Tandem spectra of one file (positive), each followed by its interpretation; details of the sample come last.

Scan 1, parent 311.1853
dominant: 123.081
major: 95.086 [C7H11+], 97.065 [C6H9O+], 99.044 [C5H7O2+], 107.086 [C8H11+], 109.065 [C7H9O+], 109.102 [C8H13+], 111.081 [C7H11O+], 113.060 [C6H9O2+], 121.101, 137.096, 139.075 [C8H11O2+], 275.165 [C17H23O3+ (loss of 2 H2O)], 293.175 [C17H25O4+ (loss of H2O)]
minor: 81.070 [C6H9+], 93.070 [C7H9+], 95.050 [C6H7O+], 119.086 [C9H11+], 123.117 [C9H15+], 125.096 [C8H13O+], 133.101 [C10H13+], 135.080 [C9H11O+], 149.096 [C10H13O+], 175.112 [C12H15O+], 213.112 [C11H17O4+ (loss of C6H10O)], 233.154 [C15H21O2+ (loss of C2H6O3)], 261.149 [C16H21O3+ (loss of CH6O2)], 311.188 [C17H27O5+ (precursor)]
Annotation?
Composition C17H27O5+; not identified further. (p = 0.93). RT = 528 s

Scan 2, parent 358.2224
dominant: 139.075 [C8H11O2+]
major: 109.065 [C7H9O+], 157.086 [C8H13O3+], 169.086 [C9H13O3+]
minor: 97.065 [C6H9O+], 111.081 [C7H11O+], 123.081, 129.091 [C7H13O2+], 137.096, 179.107 [C11H15O2+], 323.186 [C18H27O5+ (loss of H2O + NH3)], 341.196 [C18H29O6+ (loss of NH3)]
trace: 81.070 [C6H9+], 93.070 [C7H9+], 95.086 [C7H11+], 101.060 [C5H9O2+], 107.086 [C8H11+], 109.102 [C8H13+], 111.044 [C6H7O2+], 113.060 [C6H9O2+], 121.101, 127.076 [C7H11O2+], 141.091 [C8H13O2+], 151.112 [C10H15O+], 153.091 [C9H13O2+], 197.117 [C11H17O3+], 217.159 [C15H21O+], 305.174
Annotation?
C18H32NO6+; most likely C18H28O6 as [M+NH4]+. No structure assigned. (p = 0.98). RT = 529 s

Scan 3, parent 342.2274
dominant: 139.075 [C8H11O2+]
major: 113.060 [C6H9O2+], 179.107 [C11H15O2+], 307.190
minor: 97.065 [C6H9O+], 109.102 [C8H13+], 111.081 [C7H11O+], 123.081, 125.096 [C8H13O+], 137.096, 153.091 [C9H13O2+], 169.122 [C10H17O2+], 171.102 [C9H15O3+], 197.117 [C11H17O3+], 223.097, 271.169, 289.180
trace: 95.086 [C7H11+], 107.086 [C8H11+], 119.086 [C9H11+], 121.101, 129.091 [C7H13O2+], 157.086 [C8H13O3+], 177.091 [C11H13O2+], 249.149 [C15H21O3+ (loss of C3H11NO2)], 261.185 [C17H25O2+ (loss of CH7NO3)], 265.180 [C16H25O3+ (loss of C2H7NO2)], 295.154
Annotation?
C18H32NO5+; most likely C18H28O5 as [M+NH4]+. No structure assigned. (p = 0.99). RT = 529 s

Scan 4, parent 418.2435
dominant: 97.065 [C6H9O+], 99.045 [C5H7O2+], 123.081
major: 95.086 [C7H11+], 109.065 [C7H9O+], 111.081 [C7H11O+]
minor: 81.071 [C6H9+], 85.065 [C5H9O+], 93.070 [C7H9+], 99.081 [C6H11O+], 101.060 [C5H9O2+], 107.086 [C8H11+], 109.102 [C8H13+], 111.044 [C6H7O2+], 113.060 [C6H9O2+], 115.076 [C6H11O2+], 121.101, 123.117 [C9H15+], 125.060 [C7H9O2+], 125.096 [C8H13O+], 127.075 [C7H11O2+], 137.096, 139.075 [C8H11O2+], 141.091 [C8H13O2+], 149.096 [C10H13O+], 151.075 [C9H11O2+], 153.091 [C9H13O2+], 169.086 [C9H13O3+]
Best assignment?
Ion formula probably C20H36NO8+. (p = 0.80). RT = 529 s

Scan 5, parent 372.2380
dominant: 99.081 [C6H11O+], 113.060 [C6H9O2+], 127.076 [C7H11O2+]
major: 355.212 [C19H31O6+ (loss of NH3)]
minor: 81.070 [C6H9+], 95.086 [C7H11+], 97.065 [C6H9O+], 101.060 [C5H9O2+], 107.086 [C8H11+], 109.065 [C7H9O+], 109.102 [C8H13+], 111.081 [C7H11O+], 121.101, 123.081, 123.117 [C9H15+], 125.096 [C8H13O+], 137.096, 139.075 [C8H11O2+], 149.096 [C10H13O+], 153.091 [C9H13O2+], 167.107 [C10H15O2+], 169.086 [C9H13O3+], 185.117 [C10H17O3+], 227.127, 337.201 [C19H29O5+ (loss of H2O + NH3)], 372.237 [C19H34NO6+ (precursor)]
trace: 99.045 [C5H7O2+], 111.044 [C6H7O2+]
What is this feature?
C19H34NO6+; most likely C19H30O6 as [M+NH4]+. No structure assigned. (p = 0.96). RT = 529 s

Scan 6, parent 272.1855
dominant: 111.044 [C6H7O2+], 113.060 [C6H9O2+], 177.127 [C12H17O+ (loss of C2H9NO3)]
major: 195.138 [C12H19O2+ (loss of C2H7NO2)], 205.122 [C13H17O2+ (loss of CH9NO2)], 223.133 [C13H19O3+ (loss of CH7NO)]
minor: 111.081 [C7H11O+], 121.101, 149.133 [C11H17+], 159.117 [C12H15+], 237.148 [C14H21O3+ (loss of H2O + NH3)], 241.143 [C13H21O4+ (loss of CH5N)], 254.211, 255.159
trace: 93.070, 95.086, 107.086 [C8H11+], 109.102, 119.086 [C9H11+], 127.076, 129.055 [C6H9O3+], 133.101, 135.080, 135.117, 149.096 [C10H13O+], 208.206, 209.154 [C13H21O2+ (loss of CH5NO2)], 219.138
Annotation?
C14H26NO4+; most likely C14H22O4 as [M+NH4]+. No structure assigned. (p = 0.99). RT = 531 s

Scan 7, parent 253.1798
dominant: 217.159 [C15H21O+ (loss of 2 H2O)]
major: 107.086 [C8H11+], 109.102 [C8H13+], 119.086 [C9H11+], 121.101, 125.096 [C8H13O+], 135.081 [C9H11O+], 137.096, 159.117 [C12H15+ (loss of C3H10O3)], 175.148 [C13H19+ (loss of C2H6O3)], 177.127 [C12H17O+ (loss of C3H8O2)], 193.159 [C13H21O+ (loss of C2H4O2)], 235.169 [C15H23O2+ (loss of H2O)], 253.180 [C15H25O3+ (precursor)]
minor: 83.086 [C6H11+], 95.086 [C7H11+], 111.044 [C6H7O2+], 111.081 [C7H11O+], 113.060 [C6H9O2+], 123.081, 123.117 [C9H15+], 133.101 [C10H13+], 135.117 [C10H15+], 149.133 [C11H17+], 173.133 [C13H17+ (loss of C2H8O3)], 175.112 [C12H15O+ (loss of C3H10O2)], 189.164 [C14H21+ (loss of CH2O2 + H2O)], 199.148 [C15H19+ (loss of 3 H2O)]
Best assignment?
Composition C15H25O3+; not identified further. (p = 1.00). RT = 531 s

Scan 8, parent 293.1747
dominant: 115.076 [C6H11O2+]
major: 97.065 [C6H9O+], 123.081, 163.075 [C10H11O2+]
minor: 111.081 [C7H11O+], 137.096, 235.133 [C14H19O3+ (loss of C3H6O)], 293.174 [C17H25O4+ (precursor)]
trace: 93.070 [C7H9+], 95.086 [C7H11+], 107.086 [C8H11+], 109.065 [C7H9O+], 109.102 [C8H13+], 113.060 [C6H9O2+], 119.086 [C9H11+], 121.101, 125.060 [C7H9O2+], 125.096 [C8H13O+], 133.101 [C10H13+], 135.080 [C9H11O+], 139.075 [C8H11O2+], 153.091 [C9H13O2+], 159.117 [C12H15+], 215.144 [C15H19O+ (loss of C2H6O3)], 217.123 [C14H17O2+ (loss of C3H8O2)], 247.169 [C16H23O2+ (loss of CH2O2)], 257.154, 275.164 [C17H23O3+ (loss of H2O)]
What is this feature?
Composition C17H25O4+; not identified further. (p = 1.00). RT = 532 s

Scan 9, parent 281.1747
dominant: 121.065 [C8H9O+]
major: 249.149 [C15H21O3+ (loss of CH4O)]
minor: 93.070 [C7H9+], 113.060 [C6H9O2+], 123.081, 203.143 [C14H19O+ (loss of C2H6O3)], 231.138 [C15H19O2+ (loss of CH6O2)], 249.113, 263.165 [C16H23O3+ (loss of H2O)], 281.175 [C16H25O4+ (precursor)]
trace: 95.086 [C7H11+], 107.086 [C8H11+], 109.065 [C7H9O+], 109.102 [C8H13+], 111.081 [C7H11O+], 119.086 [C9H11+], 121.101, 133.101 [C10H13+], 137.096, 147.117 [C11H15+], 161.096 [C11H13O+], 175.112 [C12H15O+], 185.133 [C14H17+ (loss of C2H8O4)], 203.107 [C13H15O2+ (loss of C3H10O2)], 205.123 [C13H17O2+ (loss of C3H8O2)], 207.102 [C12H15O3+ (loss of C4H10O)], 225.112, 239.128 [C13H19O4+ (loss of C3H6)]
What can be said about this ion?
C16H25O4+; most likely C16H24O4 as [M+H]+. No structure assigned. (p = 0.78). RT = 532 s

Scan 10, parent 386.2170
dominant: 153.055 [C8H9O3+]
major: 99.081 [C6H11O+], 127.039 [C6H7O3+], 127.076 [C7H11O2+], 167.070 [C9H11O3+], 337.165
minor: 95.086 [C7H11+], 97.065 [C6H9O+], 99.045 [C5H7O2+], 107.086 [C8H11+], 109.065 [C7H9O+], 111.044 [C6H7O2+], 111.081 [C7H11O+], 113.060 [C6H9O2+], 121.101, 123.081, 125.060 [C7H9O2+], 139.076 [C8H11O2+], 149.060 [C9H9O2+], 151.075 [C9H11O2+], 167.107 [C10H15O2+], 185.117 [C10H17O3+]
trace: 79.055 [C6H7+], 81.071 [C6H9+], 93.070 [C7H9+], 109.102 [C8H13+], 121.065 [C8H9O+], 169.086 [C9H13O3+]
Identity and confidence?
C19H32NO7+; most likely C19H28O7 as [M+NH4]+. No structure assigned. (p = 0.95). RT = 533 s

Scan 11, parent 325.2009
dominant: 123.081
major: 97.065 [C6H9O+], 99.081 [C6H11O+], 109.065 [C7H9O+], 113.060 [C6H9O2+], 121.101, 127.076 [C7H11O2+], 169.086 [C9H13O3+], 267.159
minor: 79.055 [C6H7+], 81.070 [C6H9+], 93.070 [C7H9+], 95.086 [C7H11+], 99.045 [C5H7O2+], 101.060 [C5H9O2+], 107.086 [C8H11+], 109.102 [C8H13+], 111.044 [C6H7O2+], 111.081 [C7H11O+], 119.086 [C9H11+], 125.096 [C8H13O+], 137.096, 139.075 [C8H11O2+], 139.112 [C9H15O+], 141.091 [C8H13O2+], 145.101 [C11H13+], 163.112 [C11H15O+], 185.132
Annotation?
Composition C18H29O5+; not identified further. (p = 0.99). RT = 534 s

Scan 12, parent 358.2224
dominant: 139.075 [C8H11O2+]
major: 109.065 [C7H9O+], 123.081, 169.086 [C9H13O3+]
minor: 95.086 [C7H11+], 97.065 [C6H9O+], 101.060 [C5H9O2+], 109.102 [C8H13+], 111.081 [C7H11O+], 113.060 [C6H9O2+], 121.101, 127.076 [C7H11O2+], 137.096, 155.107 [C9H15O2+], 179.107 [C11H15O2+], 323.185, 341.196 [C18H29O6+ (loss of NH3)]
trace: 81.070 [C6H9+], 99.044 [C5H7O2+], 107.086 [C8H11+], 111.044 [C6H7O2+], 125.096 [C8H13O+], 153.091 [C9H13O2+], 157.086 [C8H13O3+], 197.117 [C11H17O3+], 245.154 [C16H21O2+], 305.175, 323.222
What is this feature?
C18H32NO6+; most likely C18H28O6 as [M+NH4]+. No structure assigned. (p = 0.96). RT = 535 s

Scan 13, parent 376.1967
dominant: 97.065 [C6H9O+], 113.060 [C6H9O2+]
major: 85.029 [C4H5O2+], 101.060 [C5H9O2+], 109.065 [C7H9O+], 111.044 [C6H7O2+], 123.081
minor: 79.055 [C6H7+], 81.071 [C6H9+], 93.070 [C7H9+], 95.050 [C6H7O+], 95.086 [C7H11+], 96.058, 99.045 [C5H7O2+], 99.081 [C6H11O+], 103.039 [C4H7O3+], 107.086 [C8H11+], 109.102 [C8H13+], 111.081 [C7H11O+], 115.076 [C6H11O2+], 121.065 [C8H9O+], 121.101, 123.117 [C9H15+], 125.060 [C7H9O2+], 127.076 [C7H11O2+], 137.096, 139.075 [C8H11O2+], 169.086 [C9H13O3+]
Identity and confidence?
C17H30NO8+; most likely C17H26O8 as [M+NH4]+. No structure assigned. (p = 0.88). RT = 535 s

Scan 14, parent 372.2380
dominant: 127.076 [C7H11O2+]
major: 99.081 [C6H11O+], 113.060 [C6H9O2+], 355.212 [C19H31O6+ (loss of NH3)]
minor: 81.070 [C6H9+], 97.065 [C6H9O+], 107.086 [C8H11+], 109.065 [C7H9O+], 111.081 [C7H11O+], 121.101, 123.081, 125.096 [C8H13O+], 153.091 [C9H13O2+], 167.107 [C10H15O2+], 169.086 [C9H13O3+], 185.117 [C10H17O3+], 337.202 [C19H29O5+ (loss of H2O + NH3)]
trace: 93.070 [C7H9+], 95.086 [C7H11+], 99.045 [C5H7O2+], 101.060 [C5H9O2+], 109.102 [C8H13+], 111.044 [C6H7O2+], 123.117 [C9H15+], 135.081 [C9H11O+], 137.096, 139.075 [C8H11O2+], 149.096 [C10H13O+]
Annotation?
C19H34NO6+; most likely C19H30O6 as [M+NH4]+. No structure assigned. (p = 0.96). RT = 536 s

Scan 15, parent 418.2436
dominant: 97.065 [C6H9O+], 123.081
major: 95.086 [C7H11+], 99.045 [C5H7O2+], 107.086 [C8H11+], 109.065 [C7H9O+], 109.101 [C8H13+], 111.081 [C7H11O+], 113.060 [C6H9O2+]
minor: 81.070 [C6H9+], 83.086 [C6H11+], 93.070 [C7H9+], 95.050 [C6H7O+], 99.081 [C6H11O+], 101.060 [C5H9O2+], 111.044 [C6H7O2+], 115.076 [C6H11O2+], 121.101, 123.117 [C9H15+], 125.060 [C7H9O2+], 125.096 [C8H13O+], 127.076 [C7H11O2+], 135.081 [C9H11O+], 137.096, 139.075 [C8H11O2+], 141.091 [C8H13O2+], 153.091 [C9H13O2+], 169.086 [C9H13O3+]
Annotation?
Ion formula probably C20H36NO8+. (p = 0.80). RT = 536 s

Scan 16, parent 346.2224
dominant: 97.065 [C6H9O+], 111.081 [C7H11O+], 113.060 [C6H9O2+], 123.081
major: 95.086 [C7H11+], 99.045 [C5H7O2+], 99.081 [C6H11O+], 101.060 [C5H9O2+], 109.065 [C7H9O+], 109.102 [C8H13+], 121.101, 127.076 [C7H11O2+], 137.096, 169.086 [C9H13O3+]
minor: 81.070 [C6H9+], 93.070 [C7H9+], 107.086 [C8H11+], 111.044 [C6H7O2+], 115.076 [C6H11O2+], 123.117 [C9H15+], 125.096 [C8H13O+], 131.070 [C6H11O3+], 153.091 [C9H13O2+], 159.117 [C12H15+], 171.102 [C9H15O3+], 219.138, 237.148, 265.144 [C15H21O4+ (loss of C2H11NO2)]
What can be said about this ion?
Composition C17H32NO6+; not identified further. (p = 0.96). RT = 536 s

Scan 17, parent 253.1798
dominant: 217.159 [C15H21O+ (loss of 2 H2O)]
major: 107.086 [C8H11+], 135.081 [C9H11O+], 159.117 [C12H15+ (loss of C3H10O3)], 175.148 [C13H19+ (loss of C2H6O3)], 177.127 [C12H17O+ (loss of C3H8O2)], 193.159 [C13H21O+ (loss of C2H4O2)], 235.169 [C15H23O2+ (loss of H2O)], 253.180 [C15H25O3+ (precursor)]
minor: 83.086 [C6H11+], 95.086 [C7H11+], 109.102 [C8H13+], 111.044 [C6H7O2+], 111.081 [C7H11O+], 113.060 [C6H9O2+], 119.086 [C9H11+], 121.101, 123.081, 125.096 [C8H13O+], 133.101 [C10H13+], 135.117 [C10H15+], 137.096, 149.133 [C11H17+], 161.096, 173.132 [C13H17+ (loss of C2H8O3)], 175.112 [C12H15O+ (loss of C3H10O2)], 189.164 [C14H21+ (loss of CH2O2 + H2O)], 199.148 [C15H19+ (loss of 3 H2O)]
Annotation?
C15H25O3+; most likely C15H24O3 as [M+H]+. No structure assigned. (p = 0.83). RT = 537 s

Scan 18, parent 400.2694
dominant: 97.065 [C6H9O+], 123.081
major: 95.086 [C7H11+], 99.045 [C5H7O2+], 109.065 [C7H9O+], 113.060 [C6H9O2+], 137.096
minor: 99.081 [C6H11O+], 101.060 [C5H9O2+], 107.086 [C8H11+], 109.102 [C8H13+], 111.044 [C6H7O2+], 111.081 [C7H11O+], 119.086 [C9H11+], 121.102, 127.076 [C7H11O2+], 133.101 [C10H13+], 139.075 [C8H11O2+], 141.091 [C8H13O2+], 149.096 [C10H13O+], 151.076 [C9H11O2+], 153.055 [C8H9O3+], 153.091 [C9H13O2+], 161.133 [C12H17+], 167.070 [C9H11O3+], 169.086 [C9H13O3+], 179.107 [C11H15O2+], 365.233 [C21H33O5+ (loss of H2O + NH3)]
Annotation?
C21H38NO6+; most likely C21H34O6 as [M+NH4]+. No structure assigned. (p = 0.96). RT = 538 s

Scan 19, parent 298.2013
dominant: 121.065 [C8H9O+], 249.148 [C15H21O3+ (loss of CH7NO)]
minor: 113.060 [C6H9O2+], 203.143 [C14H19O+ (loss of C2H9NO3)], 231.138 [C15H19O2+ (loss of CH9NO2)]
trace: 91.055, 93.070 [C7H9+], 95.050, 111.081, 119.086, 123.081, 133.101, 137.096, 147.117, 153.091, 157.101, 161.096, 175.112, 175.148, 185.132, 213.127, 263.164, 267.159, 281.174
Best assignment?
C16H28NO4+; most likely C16H24O4 as [M+NH4]+. No structure assigned. (p = 0.99). RT = 538 s

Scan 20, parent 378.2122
dominant: 97.065 [C6H9O+]
major: 99.045 [C5H7O2+]
minor: 79.055 [C6H7+], 81.070 [C6H9+], 83.050 [C5H7O+], 85.065 [C5H9O+], 93.070 [C7H9+], 95.050 [C6H7O+], 95.086 [C7H11+], 101.060 [C5H9O2+], 107.086 [C8H11+], 109.065 [C7H9O+], 109.102 [C8H13+], 111.081 [C7H11O+], 113.060 [C6H9O2+], 115.076 [C6H11O2+], 121.101, 123.081, 123.117 [C9H15+], 139.076 [C8H11O2+], 343.191, 361.202
trace: 83.086 [C6H11+], 127.075 [C7H11O2+], 141.091 [C8H13O2+], 153.091 [C9H13O2+], 155.107 [C9H15O2+], 361.171
Best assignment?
Composition C17H32NO8+; not identified further. (p = 0.95). RT = 541 s.
Ranked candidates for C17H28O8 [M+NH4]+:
C(OCC(COCC1CO1)(COCC1CO1)COCC1CO1)C1CO1, p=21%
not listed, p=79%

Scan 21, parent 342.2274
dominant: 127.076 [C7H11O2+]
major: 99.081 [C6H11O+]
minor: 97.065 [C6H9O+], 111.081 [C7H11O+], 113.060 [C6H9O2+], 123.081, 179.107 [C11H15O2+], 185.117 [C10H17O3+], 307.190
trace: 79.055, 81.070 [C6H9+], 95.086 [C7H11+], 99.045 [C5H7O2+], 101.060, 107.086 [C8H11+], 109.065 [C7H9O+], 109.102 [C8H13+], 119.086, 121.101, 125.096 [C8H13O+], 137.096, 139.075 [C8H11O2+], 141.091, 153.091 [C9H13O2+], 167.107 [C10H15O2+], 183.102 [C10H15O3+], 289.180, 325.200
Identity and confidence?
Composition C18H32NO5+; not identified further. (p = 1.00). RT = 542 s

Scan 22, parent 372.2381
dominant: 127.076 [C7H11O2+]
major: 99.081 [C6H11O+], 113.060 [C6H9O2+], 355.212 [C19H31O6+ (loss of NH3)]
minor: 81.070 [C6H9+], 95.086 [C7H11+], 97.065 [C6H9O+], 99.045 [C5H7O2+], 101.060 [C5H9O2+], 107.086 [C8H11+], 109.065 [C7H9O+], 109.102 [C8H13+], 111.081 [C7H11O+], 121.101, 123.081, 123.117 [C9H15+], 125.096 [C8H13O+], 137.096, 149.096 [C10H13O+], 153.091 [C9H13O2+], 167.107 [C10H15O2+], 169.086 [C9H13O3+], 185.117 [C10H17O3+], 195.102 [C11H15O3+], 305.175 [C18H25O4+ (loss of CH9NO2)], 323.186 [C18H27O5+ (loss of CH7NO)], 337.202 [C19H29O5+ (loss of H2O + NH3)]
trace: 259.170 [C17H23O2+]
Identity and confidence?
C19H34NO6+; most likely C19H30O6 as [M+NH4]+. No structure assigned. (p = 0.96). RT = 542 s

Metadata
Source given for the study: environmental samples
Acquired on: Q Exactive
Study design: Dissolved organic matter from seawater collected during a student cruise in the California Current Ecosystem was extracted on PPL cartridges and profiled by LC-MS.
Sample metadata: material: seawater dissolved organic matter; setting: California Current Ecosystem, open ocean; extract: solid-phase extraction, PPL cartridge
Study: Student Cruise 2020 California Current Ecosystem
Keywords: DOM, Ocean, CCE
MassIVE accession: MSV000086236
